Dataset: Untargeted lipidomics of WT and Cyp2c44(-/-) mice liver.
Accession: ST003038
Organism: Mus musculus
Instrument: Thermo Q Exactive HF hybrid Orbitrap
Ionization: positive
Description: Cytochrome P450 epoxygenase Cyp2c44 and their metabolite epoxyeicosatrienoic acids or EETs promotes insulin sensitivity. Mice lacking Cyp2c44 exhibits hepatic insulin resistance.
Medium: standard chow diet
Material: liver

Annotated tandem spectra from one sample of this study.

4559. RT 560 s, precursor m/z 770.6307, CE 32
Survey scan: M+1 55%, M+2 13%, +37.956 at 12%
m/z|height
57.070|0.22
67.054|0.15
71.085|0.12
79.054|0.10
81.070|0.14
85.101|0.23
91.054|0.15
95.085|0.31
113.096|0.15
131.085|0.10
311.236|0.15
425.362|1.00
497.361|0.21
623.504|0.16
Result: triacylglycerol; TG 45:6; C48H80O6; [M+NH4]+. Sum composition; the individual chains are not resolved.
Assigned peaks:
57.070 C4H9+
67.054 C5H7+
71.085 C5H11+
79.054 C6H7+
81.070 C6H9+
85.101 C6H13+
91.054 C7H7+
95.085 C7H11+
113.096 C7H13O+
131.085 C10H11+
311.236 C22H31O+
425.362 C26H49O4+
497.361 C32H49O4+
623.504 C41H67O4+

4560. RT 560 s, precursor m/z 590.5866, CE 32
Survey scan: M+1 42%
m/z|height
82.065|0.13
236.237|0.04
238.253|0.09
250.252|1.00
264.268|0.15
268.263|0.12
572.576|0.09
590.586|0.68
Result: Composition C39H76NO2+; not identified further. Likely class: Sphingolipids. Confidence 1.00.
Assigned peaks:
82.065 C5H8N+
236.237 C16H30N+
238.253 C16H32N+
250.252 C17H32N+
264.268 C18H34N+
268.263 C17H34NO+
572.576 C39H74NO+
590.586 precursor

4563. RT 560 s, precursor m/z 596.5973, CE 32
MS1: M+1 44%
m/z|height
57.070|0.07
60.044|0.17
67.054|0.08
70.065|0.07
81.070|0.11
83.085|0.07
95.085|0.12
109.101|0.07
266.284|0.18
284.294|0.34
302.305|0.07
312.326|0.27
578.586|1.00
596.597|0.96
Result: Likely formula C38H77NO3 ([M+H]+, ion C38H78NO3+). Likely class: Sphingolipids. Confidence 0.99.
Assigned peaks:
57.070 C4H9+
60.044 C2H6NO+
67.054 C5H7+
70.065 C4H8N+
81.070 C6H9+
83.085 C6H11+
95.085 C7H11+
109.101 C8H13+
266.284 C18H36N+
284.294 C18H38NO+
302.305 C18H40NO2+
312.326 C20H42NO+
578.586 C38H76NO2+
596.597 precursor

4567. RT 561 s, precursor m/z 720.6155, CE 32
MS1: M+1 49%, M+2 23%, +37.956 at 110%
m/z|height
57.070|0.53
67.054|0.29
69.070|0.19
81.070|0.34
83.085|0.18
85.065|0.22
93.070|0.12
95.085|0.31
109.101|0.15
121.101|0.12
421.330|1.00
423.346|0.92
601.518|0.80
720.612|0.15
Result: [M+NH4]+ of TG 41:3, C44H78O6 (rule-based lipid annotation).
Assigned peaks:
57.070 C4H9+
67.054 C5H7+
69.070 C5H9+
81.070 C6H9+
83.085 C6H11+
85.065 C5H9O+
93.070 C7H9+
95.085 C7H11+
109.101 C8H13+
421.330 C26H45O4+
423.346 C26H47O4+
601.518 C39H69O4+
720.612 precursor

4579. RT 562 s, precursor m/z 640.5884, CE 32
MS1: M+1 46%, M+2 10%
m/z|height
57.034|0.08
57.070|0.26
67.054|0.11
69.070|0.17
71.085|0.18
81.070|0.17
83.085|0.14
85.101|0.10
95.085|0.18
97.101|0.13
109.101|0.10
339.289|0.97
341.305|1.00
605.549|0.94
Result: diacylglycerol; DG 18:0_18:1; C39H74O5; [M+NH4]+. Double-bond positions are not determined.
Assigned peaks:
57.034 C3H5O+
57.070 C4H9+
67.054 C5H7+
69.070 C5H9+
71.085 C5H11+
81.070 C6H9+
83.085 C6H11+
85.101 C6H13+
95.085 C7H11+
97.101 C7H13+
109.101 C8H13+
339.289 C21H39O3+
341.305 C21H41O3+
605.549 C39H73O4+

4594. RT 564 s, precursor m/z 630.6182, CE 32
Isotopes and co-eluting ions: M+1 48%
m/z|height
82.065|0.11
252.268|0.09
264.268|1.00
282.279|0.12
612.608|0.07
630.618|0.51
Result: Composition C42H80NO2+; not identified further. Likely class: Sphingolipids. Confidence 1.00.
Assigned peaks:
82.065 C5H8N+
252.268 C17H34N+
264.268 C18H34N+
282.279 C18H36NO+
612.608 C42H78NO+
630.618 precursor

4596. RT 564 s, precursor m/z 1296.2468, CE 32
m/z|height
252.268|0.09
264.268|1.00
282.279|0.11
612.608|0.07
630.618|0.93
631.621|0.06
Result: Composition C84H163N2O6+; not identified further. Likely class: Sphingolipids. Confidence 0.93.
Assigned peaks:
252.268 C17H34N+
264.268 C18H34N+
282.279 C18H36NO+

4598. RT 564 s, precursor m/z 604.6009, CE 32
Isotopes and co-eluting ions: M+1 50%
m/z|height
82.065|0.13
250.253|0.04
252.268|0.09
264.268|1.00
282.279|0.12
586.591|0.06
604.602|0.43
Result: Composition C40H78NO2+; not identified further. Likely class: Sphingolipids. Confidence 1.00.
Assigned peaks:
82.065 C5H8N+
250.253 C17H32N+
252.268 C17H34N+
264.268 C18H34N+
282.279 C18H36NO+
586.591 C40H76NO+
604.602 precursor

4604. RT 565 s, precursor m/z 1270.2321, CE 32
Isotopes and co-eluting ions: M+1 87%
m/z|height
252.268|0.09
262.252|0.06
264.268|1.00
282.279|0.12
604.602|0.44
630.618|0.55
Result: No annotation.

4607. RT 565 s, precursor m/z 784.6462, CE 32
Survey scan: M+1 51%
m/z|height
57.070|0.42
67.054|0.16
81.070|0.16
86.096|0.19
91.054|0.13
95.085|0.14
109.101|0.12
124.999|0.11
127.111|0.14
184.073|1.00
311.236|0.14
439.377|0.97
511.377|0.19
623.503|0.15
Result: The ion is best explained as C49H86NO6+.
Assigned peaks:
57.070 C4H9+
67.054 C5H7+
81.070 C6H9+
86.096 C5H12N+
91.054 C7H7+
95.085 C7H11+
109.101 C8H13+
127.111 C8H15O+
184.073 C9H12O4+•
311.236 C22H31O+
439.377 C27H51O4+
511.377 C33H51O4+
623.503 C41H67O4+

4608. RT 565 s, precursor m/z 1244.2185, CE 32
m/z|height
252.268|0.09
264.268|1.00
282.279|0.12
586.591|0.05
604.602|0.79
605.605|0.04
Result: Composition C80H159N2O6+; not identified further. Likely class: Sphingolipids. Confidence 0.97.
Assigned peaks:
252.268 C17H34N+
264.268 C18H34N+
282.279 C18H36NO+

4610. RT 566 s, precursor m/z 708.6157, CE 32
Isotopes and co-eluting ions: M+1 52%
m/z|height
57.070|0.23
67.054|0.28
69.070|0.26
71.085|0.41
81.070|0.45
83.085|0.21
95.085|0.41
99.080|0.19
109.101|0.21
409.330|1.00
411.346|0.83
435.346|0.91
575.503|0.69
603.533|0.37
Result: Composition C43H82NO6+; not identified further. Likely class: Glycerolipids. Confidence 0.98.
Assigned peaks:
57.070 C4H9+
67.054 C5H7+
69.070 C5H9+
71.085 C5H11+
81.070 C6H9+
83.085 C6H11+
95.085 C7H11+
99.080 C6H11O+
109.101 C8H13+
409.330 C25H45O4+
411.346 C25H47O4+
435.346 C27H47O4+
575.503 C37H67O4+
603.533 C39H71O4+

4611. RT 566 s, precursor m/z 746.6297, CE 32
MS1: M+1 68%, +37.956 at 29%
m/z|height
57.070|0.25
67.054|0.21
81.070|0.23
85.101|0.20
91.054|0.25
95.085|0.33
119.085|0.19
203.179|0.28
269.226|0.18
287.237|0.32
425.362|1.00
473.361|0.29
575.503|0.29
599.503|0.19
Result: Lipid: TG 43:4 (C46H80O6, [M+NH4]+).
Assigned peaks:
57.070 C4H9+
67.054 C5H7+
81.070 C6H9+
85.101 C6H13+
91.054 C7H7+
95.085 C7H11+
119.085 C9H11+
203.179 C15H23+
269.226 C20H29+
287.237 C20H31O+
425.362 C26H49O4+
473.361 C30H49O4+
575.503 C37H67O4+
599.503 C39H67O4+

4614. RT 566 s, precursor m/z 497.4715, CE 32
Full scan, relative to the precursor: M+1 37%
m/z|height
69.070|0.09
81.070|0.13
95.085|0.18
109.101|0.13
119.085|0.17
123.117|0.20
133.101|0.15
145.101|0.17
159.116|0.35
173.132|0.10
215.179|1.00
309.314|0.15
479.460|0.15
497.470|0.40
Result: Ion formula probably C35H61O+. Confidence 0.62.
Assigned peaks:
69.070 C5H9+
81.070 C6H9+
95.085 C7H11+
109.101 C8H13+
119.085 C9H11+
133.101 C10H13+
145.101 C11H13+
159.116 C12H15+
173.132 C13H17+
215.179 C16H23+
309.314 C21H41O+
479.460 C35H59+
497.470 precursor

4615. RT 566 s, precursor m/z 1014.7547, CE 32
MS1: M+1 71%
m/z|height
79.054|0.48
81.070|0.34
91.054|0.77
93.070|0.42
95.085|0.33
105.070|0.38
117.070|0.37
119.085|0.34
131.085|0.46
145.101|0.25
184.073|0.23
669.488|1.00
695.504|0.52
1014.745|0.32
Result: Ion formula probably C67H100NO6+.
Assigned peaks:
79.054 C6H7+
81.070 C6H9+
91.054 C7H7+
93.070 C7H9+
95.085 C7H11+
105.070 C8H9+
117.070 C9H9+
119.085 C9H11+
131.085 C10H11+
145.101 C11H13+
184.073 C9H12O4+•
669.488 C45H65O4+
695.504 C47H67O4+
1014.745 precursor

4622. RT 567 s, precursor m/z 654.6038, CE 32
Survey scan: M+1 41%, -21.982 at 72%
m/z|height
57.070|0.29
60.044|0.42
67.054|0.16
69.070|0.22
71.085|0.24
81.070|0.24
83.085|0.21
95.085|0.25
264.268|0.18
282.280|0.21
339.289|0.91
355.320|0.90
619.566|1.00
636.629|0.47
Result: Composition C40H80NO5+; not identified further. Likely class: Glycerolipids. Confidence 1.00.
Assigned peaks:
57.070 C4H9+
67.054 C5H7+
69.070 C5H9+
71.085 C5H11+
81.070 C6H9+
83.085 C6H11+
95.085 C7H11+
264.268 C18H34N+
282.280 C18H36NO+
339.289 C21H39O3+
355.320 C22H43O3+
619.566 C40H75O4+

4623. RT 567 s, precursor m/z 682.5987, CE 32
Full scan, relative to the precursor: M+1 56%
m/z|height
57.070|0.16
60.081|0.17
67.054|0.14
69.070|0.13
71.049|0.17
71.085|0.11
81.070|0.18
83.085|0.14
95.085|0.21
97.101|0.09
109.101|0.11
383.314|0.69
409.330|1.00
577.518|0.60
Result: Likely formula C41H76O6 ([M+NH4]+, ion C41H80NO6+). Likely class: Glycerolipids. Confidence 0.97.
Assigned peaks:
57.070 C4H9+
67.054 C5H7+
69.070 C5H9+
71.049 C4H7O+
71.085 C5H11+
81.070 C6H9+
83.085 C6H11+
95.085 C7H11+
97.101 C7H13+
109.101 C8H13+
383.314 C23H43O4+
409.330 C25H45O4+
577.518 C37H69O4+

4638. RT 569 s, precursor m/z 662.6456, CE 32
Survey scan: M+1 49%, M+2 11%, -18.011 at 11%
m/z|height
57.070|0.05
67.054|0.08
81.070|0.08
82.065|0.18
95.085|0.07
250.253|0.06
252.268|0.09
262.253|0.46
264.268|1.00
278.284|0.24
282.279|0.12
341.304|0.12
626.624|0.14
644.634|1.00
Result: Fragments are those of a ceramide. Mass fits Cer 43:2;O2, C43H83NO3, as [M+H]+. Sum composition; the individual chains are not resolved.
Assigned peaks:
57.070 C4H9+
67.054 C5H7+
81.070 C6H9+
82.065 C5H8N+
95.085 C7H11+
250.253 C17H32N+
252.268 C17H34N+
262.253 C18H32N+
264.268 C18H34N+
278.284 C19H36N+
282.279 C18H36NO+
341.304 C21H41O3+
626.624 C43H80NO+
644.634 C43H82NO2+

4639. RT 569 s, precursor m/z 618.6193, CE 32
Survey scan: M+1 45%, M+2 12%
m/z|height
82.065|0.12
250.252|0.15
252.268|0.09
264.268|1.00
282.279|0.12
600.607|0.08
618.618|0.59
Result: Composition C41H80NO2+; not identified further. Likely class: Sphingolipids. Confidence 1.00.
Assigned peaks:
82.065 C5H8N+
250.252 C17H32N+
252.268 C17H34N+
264.268 C18H34N+
282.279 C18H36NO+
600.607 C41H78NO+
618.618 precursor

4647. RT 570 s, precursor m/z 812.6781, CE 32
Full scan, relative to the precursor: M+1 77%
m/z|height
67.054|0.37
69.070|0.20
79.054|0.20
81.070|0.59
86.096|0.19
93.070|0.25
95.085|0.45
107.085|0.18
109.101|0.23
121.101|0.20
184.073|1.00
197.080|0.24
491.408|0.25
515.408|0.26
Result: Formula only (level 4): ion C51H90NO6+; adduct uncertain.
Assigned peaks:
67.054 C5H7+
69.070 C5H9+
79.054 C6H7+
81.070 C6H9+
86.096 C5H12N+
93.070 C7H9+
95.085 C7H11+
107.085 C8H11+
109.101 C8H13+
184.073 C9H12O4+•
197.080 C10H13O4+
491.408 C31H55O4+
515.408 C33H55O4+

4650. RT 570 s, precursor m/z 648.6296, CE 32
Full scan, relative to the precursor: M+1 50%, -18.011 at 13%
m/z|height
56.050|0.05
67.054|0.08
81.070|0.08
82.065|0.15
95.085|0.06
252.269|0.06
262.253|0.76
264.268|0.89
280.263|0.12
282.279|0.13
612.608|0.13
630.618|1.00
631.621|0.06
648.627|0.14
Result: Lipid: Cer 42:2;O2 (C42H81NO3, [M+H]+).
Assigned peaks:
56.050 C3H6N+
67.054 C5H7+
81.070 C6H9+
82.065 C5H8N+
95.085 C7H11+
252.269 C17H34N+
262.253 C18H32N+
264.268 C18H34N+
280.263 C18H34NO+
282.279 C18H36NO+
612.608 C42H78NO+
630.618 C42H80NO2+
648.627 precursor

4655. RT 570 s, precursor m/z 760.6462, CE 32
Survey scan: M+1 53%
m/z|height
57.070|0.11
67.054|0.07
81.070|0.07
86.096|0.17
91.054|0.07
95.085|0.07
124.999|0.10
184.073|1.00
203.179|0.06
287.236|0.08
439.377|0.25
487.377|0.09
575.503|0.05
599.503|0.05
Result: Level 4: C47H86NO6+.
Assigned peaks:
57.070 C4H9+
67.054 C5H7+
81.070 C6H9+
86.096 C5H12N+
91.054 C7H7+
95.085 C7H11+
184.073 C9H12O4+•
203.179 C15H23+
287.236 C20H31O+
439.377 C27H51O4+
487.377 C31H51O4+
575.503 C37H67O4+
599.503 C39H67O4+

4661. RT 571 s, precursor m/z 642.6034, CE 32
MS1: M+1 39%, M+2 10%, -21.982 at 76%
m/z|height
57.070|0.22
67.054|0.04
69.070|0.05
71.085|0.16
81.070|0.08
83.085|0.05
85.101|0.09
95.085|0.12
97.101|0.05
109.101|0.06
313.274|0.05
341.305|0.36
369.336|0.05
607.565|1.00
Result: Level 3: DG 18:0_18:0 | C39H76O5 | [M+NH4]+. The spectrum gives chain length, not branching or attachment site.
Assigned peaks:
57.070 C4H9+
67.054 C5H7+
69.070 C5H9+
71.085 C5H11+
81.070 C6H9+
83.085 C6H11+
85.101 C6H13+
95.085 C7H11+
97.101 C7H13+
109.101 C8H13+
313.274 C19H37O3+
341.305 C21H41O3+
369.336 C23H45O3+
607.565 C39H75O4+

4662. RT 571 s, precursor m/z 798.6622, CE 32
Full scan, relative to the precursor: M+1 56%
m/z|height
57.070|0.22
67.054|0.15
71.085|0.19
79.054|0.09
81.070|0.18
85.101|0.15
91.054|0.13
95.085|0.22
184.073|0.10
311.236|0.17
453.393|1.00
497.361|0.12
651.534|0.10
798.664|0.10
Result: Level 3: TG 47:6 | C50H84O6 | [M+NH4]+. Sum composition; the individual chains are not resolved.
Assigned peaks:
57.070 C4H9+
67.054 C5H7+
71.085 C5H11+
79.054 C6H7+
81.070 C6H9+
85.101 C6H13+
91.054 C7H7+
95.085 C7H11+
311.236 C22H31O+
453.393 C28H53O4+
497.361 C32H49O4+
651.534 C43H71O4+
798.664 precursor

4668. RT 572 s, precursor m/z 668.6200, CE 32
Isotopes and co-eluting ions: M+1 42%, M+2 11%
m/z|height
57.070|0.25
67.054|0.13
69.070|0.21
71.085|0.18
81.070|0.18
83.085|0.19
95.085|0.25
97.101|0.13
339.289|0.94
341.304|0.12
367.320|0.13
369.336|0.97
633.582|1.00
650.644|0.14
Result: Composition C41H82NO5+; not identified further. Likely class: Glycerolipids. Confidence 1.00.
Assigned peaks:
57.070 C4H9+
67.054 C5H7+
69.070 C5H9+
71.085 C5H11+
81.070 C6H9+
83.085 C6H11+
95.085 C7H11+
97.101 C7H13+
339.289 C21H39O3+
341.304 C21H41O3+
367.320 C23H43O3+
369.336 C23H45O3+
633.582 C41H77O4+

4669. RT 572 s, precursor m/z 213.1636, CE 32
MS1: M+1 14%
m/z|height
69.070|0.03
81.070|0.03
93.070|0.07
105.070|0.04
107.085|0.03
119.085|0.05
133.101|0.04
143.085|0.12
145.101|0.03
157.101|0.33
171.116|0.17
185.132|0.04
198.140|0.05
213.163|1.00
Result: Composition C16H21+; not identified further. Possibly formed in the source. Confidence 1.00.
Assigned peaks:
69.070 C5H9+
81.070 C6H9+
93.070 C7H9+
105.070 C8H9+
107.085 C8H11+
119.085 C9H11+
133.101 C10H13+
143.085 C11H11+
145.101 C11H13+
157.101 C12H13+
171.116 C13H15+
185.132 C14H17+
198.140 C15H18+•
213.163 precursor

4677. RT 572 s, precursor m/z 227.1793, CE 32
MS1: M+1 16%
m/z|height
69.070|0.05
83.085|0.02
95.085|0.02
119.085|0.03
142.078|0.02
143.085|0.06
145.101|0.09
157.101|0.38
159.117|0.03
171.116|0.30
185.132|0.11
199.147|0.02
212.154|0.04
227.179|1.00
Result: Composition C17H23+; not identified further. Confidence 1.00.
Assigned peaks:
69.070 C5H9+
83.085 C6H11+
95.085 C7H11+
119.085 C9H11+
143.085 C11H11+
145.101 C11H13+
157.101 C12H13+
159.117 C12H15+
171.116 C13H15+
185.132 C14H17+
199.147 C15H19+
227.179 precursor
Candidates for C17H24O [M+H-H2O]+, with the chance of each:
1,1,4a,6-tetramethyl-3,4,9,9a-tetrahydro-2H-fluoren-9-ol, Cc1ccc2c(c1)C1(C)CCCC(C)(C)C1C2O, p=0.24
1,4a,7-trimethyl-2,3,4,9,10,10a-hexahydrophenanthren-1-ol, Cc1ccc2c(c1)CCC1C(C)(O)CCCC21C, p=0.04
1,4a,6-trimethyl-2,3,4,9,10,10a-hexahydrophenanthren-1-ol, Cc1ccc2c(c1)C1(C)CCCC(C)(O)C1CC2, p=0.04
Cc1ccc2c(c1)CCC(C)(O)CCC1(C)CC21, p=0.03
1,1,4a,9-tetramethyl-2,3,4,9a-tetrahydrofluoren-9-ol, CC1(C)CCCC2(C)c3ccccc3C(C)(O)C12, p=0.03
not listed, p=0.62

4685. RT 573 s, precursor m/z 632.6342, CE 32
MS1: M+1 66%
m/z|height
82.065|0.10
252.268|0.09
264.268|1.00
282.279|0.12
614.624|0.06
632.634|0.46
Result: Composition C42H82NO2+; not identified further. Likely class: Sphingolipids. Confidence 1.00.
Assigned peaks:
82.065 C5H8N+
252.268 C17H34N+
264.268 C18H34N+
282.279 C18H36NO+
614.624 C42H80NO+
632.634 precursor

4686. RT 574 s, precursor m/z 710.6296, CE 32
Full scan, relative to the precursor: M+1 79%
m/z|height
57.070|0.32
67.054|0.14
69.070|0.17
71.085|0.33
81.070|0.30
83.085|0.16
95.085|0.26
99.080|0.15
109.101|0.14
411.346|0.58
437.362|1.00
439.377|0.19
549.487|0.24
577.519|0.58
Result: Lipid: TG 40:1 (C43H80O6, [M+NH4]+).
Assigned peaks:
57.070 C4H9+
67.054 C5H7+
69.070 C5H9+
71.085 C5H11+
81.070 C6H9+
83.085 C6H11+
95.085 C7H11+
99.080 C6H11O+
109.101 C8H13+
411.346 C25H47O4+
437.362 C27H49O4+
439.377 C27H51O4+
549.487 C35H65O4+
577.519 C37H69O4+

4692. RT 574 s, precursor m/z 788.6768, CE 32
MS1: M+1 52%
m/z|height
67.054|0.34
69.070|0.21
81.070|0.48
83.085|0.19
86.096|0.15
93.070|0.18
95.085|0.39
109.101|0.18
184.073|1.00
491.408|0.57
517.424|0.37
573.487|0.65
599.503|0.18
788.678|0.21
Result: Level 4: C49H90NO6+.
Assigned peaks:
67.054 C5H7+
69.070 C5H9+
81.070 C6H9+
83.085 C6H11+
86.096 C5H12N+
93.070 C7H9+
95.085 C7H11+
109.101 C8H13+
184.073 C9H12O4+•
491.408 C31H55O4+
517.424 C33H57O4+
573.487 C37H65O4+
599.503 C39H67O4+
788.678 precursor

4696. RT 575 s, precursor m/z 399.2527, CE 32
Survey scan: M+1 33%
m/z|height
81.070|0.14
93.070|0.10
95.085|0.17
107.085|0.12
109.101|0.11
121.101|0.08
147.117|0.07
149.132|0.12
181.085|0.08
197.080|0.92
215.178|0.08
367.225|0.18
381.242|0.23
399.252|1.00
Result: Composition C25H35O4+; not identified further. Confidence 0.98.
Assigned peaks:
81.070 C6H9+
93.070 C7H9+
95.085 C7H11+
107.085 C8H11+
109.101 C8H13+
147.117 C11H15+
149.132 C11H17+
181.085 C10H13O3+
197.080 C10H13O4+
215.178 C16H23+
367.225 C24H31O3+
381.242 C25H33O3+
399.252 precursor

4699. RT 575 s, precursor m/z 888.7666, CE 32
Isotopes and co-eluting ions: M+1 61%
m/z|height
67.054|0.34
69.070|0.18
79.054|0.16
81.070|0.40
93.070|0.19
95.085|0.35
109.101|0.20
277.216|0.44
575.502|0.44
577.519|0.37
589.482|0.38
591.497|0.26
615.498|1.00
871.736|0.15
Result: Composition C55H102NO7+; not identified further. Likely class: Glycerolipids. Confidence 1.00.
Assigned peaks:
67.054 C5H7+
69.070 C5H9+
79.054 C6H7+
81.070 C6H9+
93.070 C7H9+
95.085 C7H11+
109.101 C8H13+
277.216 C18H29O2+
575.502 C37H67O4+
577.519 C37H69O4+
589.482 C37H65O5+
591.497 C37H67O5+
615.498 C39H67O5+
871.736 C55H99O7+

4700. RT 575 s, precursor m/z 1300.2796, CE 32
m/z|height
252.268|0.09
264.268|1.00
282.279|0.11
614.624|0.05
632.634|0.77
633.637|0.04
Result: Composition C84H167N2O6+; not identified further. Likely class: Sphingolipids. Confidence 0.96.
Assigned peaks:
252.268 C17H34N+
264.268 C18H34N+
282.279 C18H36NO+
